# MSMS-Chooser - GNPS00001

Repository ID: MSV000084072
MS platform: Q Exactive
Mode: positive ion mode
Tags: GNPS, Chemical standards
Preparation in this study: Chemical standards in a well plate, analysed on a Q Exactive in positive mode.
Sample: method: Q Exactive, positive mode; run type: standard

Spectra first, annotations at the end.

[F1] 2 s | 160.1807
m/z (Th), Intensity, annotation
72.0811, 100, C4H10N+
89.1074, 5, C4H13N2+
126.1278, 16, 
143.1544, 3, 
160.1810, 15, C8H22N3+ precursor
[F2] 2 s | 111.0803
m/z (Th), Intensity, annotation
55.0184, 3, C3H3O+
55.0548, 13, C4H7+
56.9653, 10, 
69.0339, 2, C4H5O+
70.9808, 5, 
83.0493, 3, C5H7O+
83.0857, 7, C6H11+
88.0043, 6, 
88.9910, 3, 
91.0543, 6, 
93.0699, 22, C7H9+
95.0492, 3, C6H7O+
97.0100, 5, 
111.0805, 100, C7H11O+ precursor
[F3] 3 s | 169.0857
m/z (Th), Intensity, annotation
69.0338, 3, 
79.0545, 4, C6H7+
81.0701, 37, C6H9+
95.0856, 2, 
99.0805, 4, C6H11O+
109.0649, 100, C7H9O+
111.0441, 19, C6H7O2+
113.9638, 3, 
123.0805, 49, C8H11O+
123.1169, 2, 
127.0754, 9, C7H11O2+
141.0911, 4, 
151.0755, 4, C9H11O2+
169.0861, 15, C9H13O3+ precursor

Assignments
F1 (160.1807): The ion is C8H22N3+. Class: Organonitrogen compounds.
F2 (111.0803): The ion is C7H11O+.
F3 (169.0857): The ion is C9H13O3+.
